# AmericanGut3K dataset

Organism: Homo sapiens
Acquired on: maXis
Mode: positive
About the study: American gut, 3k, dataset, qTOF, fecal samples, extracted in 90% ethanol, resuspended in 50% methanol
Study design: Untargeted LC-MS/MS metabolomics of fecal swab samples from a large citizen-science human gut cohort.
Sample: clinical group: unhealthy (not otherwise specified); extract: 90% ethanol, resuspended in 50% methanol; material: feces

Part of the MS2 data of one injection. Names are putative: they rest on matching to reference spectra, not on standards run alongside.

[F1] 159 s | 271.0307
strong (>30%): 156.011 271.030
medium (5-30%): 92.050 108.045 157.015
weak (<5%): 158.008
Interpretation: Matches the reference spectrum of sulfamethizole. Formula C9H10N4O2S2, ion [M+H]+, structure Cc1nnc(NS(=O)(=O)c2ccc(N)cc2)s1. Stereochemistry is not determined. (Benzene and substituted derivatives).
Peaks: 156.011: C6H6NO2S+; 271.030: C9H11N4O2S2+ (precursor)

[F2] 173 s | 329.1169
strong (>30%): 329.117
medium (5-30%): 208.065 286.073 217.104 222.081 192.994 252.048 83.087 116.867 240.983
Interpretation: No confident match or formula.

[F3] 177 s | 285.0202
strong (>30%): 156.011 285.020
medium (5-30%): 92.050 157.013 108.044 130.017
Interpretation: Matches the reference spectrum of Sulfachloropyridazine. Formula C10H9ClN4O2S, ion [M+H]+, structure Nc1ccc(S(=O)(=O)Nc2ccc(Cl)nn2)cc1. Could also be Sulfaclozine (Nc1ccc(S(=O)(=O)Nc2cncc(Cl)n2)cc1). Class: Benzene and substituted derivatives.
Peaks: 108.044: C6H6NO+; 156.011: C6H6NO2S+; 285.020: C10H10ClN4O2S+ (precursor)

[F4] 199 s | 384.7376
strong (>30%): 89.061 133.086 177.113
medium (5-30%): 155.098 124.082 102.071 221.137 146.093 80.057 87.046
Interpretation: Unassigned.

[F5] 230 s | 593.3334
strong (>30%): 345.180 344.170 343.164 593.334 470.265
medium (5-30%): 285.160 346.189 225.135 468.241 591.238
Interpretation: Ion C33H45N4O6+, likely [M+H]+ of C33H44N4O6; structure open.
Candidates for C33H44N4O6 [M+H]+, with the chance of each: 0.44 Urobilinogen, CCC1=C(C)C(Cc2[nH]c(Cc3[nH]c(CC4NC(=O)C(C)=C4CC)c(C)c3CCC(=O)O)c(CCC(=O)O)c2C)NC1=O; 0.56 other
Peaks: 225.135: C10H17N4O2+; 285.160: C17H21N2O2+; 343.164: C19H23N2O4+; 345.180: C19H25N2O4+; 346.189: C22H24N3O+; 468.241: C30H32N2O3+•

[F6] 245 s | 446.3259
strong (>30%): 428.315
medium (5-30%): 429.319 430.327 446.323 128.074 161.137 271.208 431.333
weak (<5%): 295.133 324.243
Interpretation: Ion formula C27H44NO4+; adduct and structure open.
Peaks: 428.315: C27H42NO3+; 446.323: C27H44NO4+ (precursor)

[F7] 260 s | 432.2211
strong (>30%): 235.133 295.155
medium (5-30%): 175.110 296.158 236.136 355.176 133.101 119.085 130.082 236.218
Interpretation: Ion C20H34NO9+, likely [M+NH4]+ of C20H30O9; structure open.
Candidates for C20H30O9 [M+NH4]+, with the chance of each: 0.13 C=C(CCOC(C)=O)CC1CC(OC(C)=O)C(OC(C)=O)C(CCOC(C)=O)O1; 0.03 CC(=O)OC(C)C(OC(C)=O)C(OC(C)=O)C(CCC1CCCC1=O)OC(C)=O (in silico); 0.84 other
Peaks: 119.085: C9H11+; 133.101: C10H13+; 175.110: C12H15O+; 235.133: C14H19O3+; 295.155: C16H23O5+; 355.176: C18H27O7+

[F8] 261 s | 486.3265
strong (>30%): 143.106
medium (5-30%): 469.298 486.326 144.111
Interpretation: Ion C22H48NO10+, likely [M+NH4]+ of C22H44O10; structure open.
Candidates for C22H44O10 [M+NH4]+, with the chance of each: 0.45 CCCCCC(=O)OCCOCCOCCOCCOCCOCCOCCOCCO; 0.55 other
Peaks: 143.106: C8H15O2+; 469.298: C22H45O10+; 486.326: C22H48NO10+ (precursor)

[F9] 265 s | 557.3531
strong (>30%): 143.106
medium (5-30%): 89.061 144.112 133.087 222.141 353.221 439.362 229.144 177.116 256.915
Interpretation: Ion formula C26H53O12+; adduct and structure open.
Peaks: 143.106: C8H15O2+

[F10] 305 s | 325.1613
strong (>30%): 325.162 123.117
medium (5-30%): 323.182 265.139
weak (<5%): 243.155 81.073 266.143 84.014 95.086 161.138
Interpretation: Ion C15H26NaO6+, likely [M+Na]+ of C15H26O6; structure open.
Candidates for C15H26O6 [M+Na]+, with the chance of each: 0.08 2,2-bis(acetyloxymethyl)heptyl acetate, CCCCCC(COC(C)=O)(COC(C)=O)COC(C)=O; 0.08 (3,6-diacetyloxy-2,4-dimethylheptyl) acetate, CC(=O)OCC(C)C(OC(C)=O)C(C)CC(C)OC(C)=O; 0.84 other
Peaks: 123.117: C9H15+; 243.155: C11H24NaO4+; 265.139: C13H22NaO4+; 325.162: C15H26NaO6+ (precursor)

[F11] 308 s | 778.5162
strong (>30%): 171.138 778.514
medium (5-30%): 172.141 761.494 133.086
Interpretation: Ion formula C36H76NO16+; adduct and structure open. Another ion of the same compound would help confirm this.
Peaks: 133.086: C6H13O3+; 171.138: C10H19O2+; 778.514: C36H76NO16+ (precursor)

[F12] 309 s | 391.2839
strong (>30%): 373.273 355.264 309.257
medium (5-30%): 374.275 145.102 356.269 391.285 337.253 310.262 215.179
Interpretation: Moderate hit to 12-Ketolithocholic acid, CC(CCC(=O)O)C1CCC2C3CCC4CC(O)CCC4(C)C3CC(=O)C12C; C24H38O4 as [M+H]+. The formula is firmer than the structure. Class: Lipids and lipid-like molecules / Steroids and steroid derivatives.
Peaks: 215.179: C16H23+; 309.257: C23H33+; 337.253: C24H33O+; 355.264: C24H35O2+; 373.273: C24H37O3+; 391.285: C24H39O4+ (precursor)
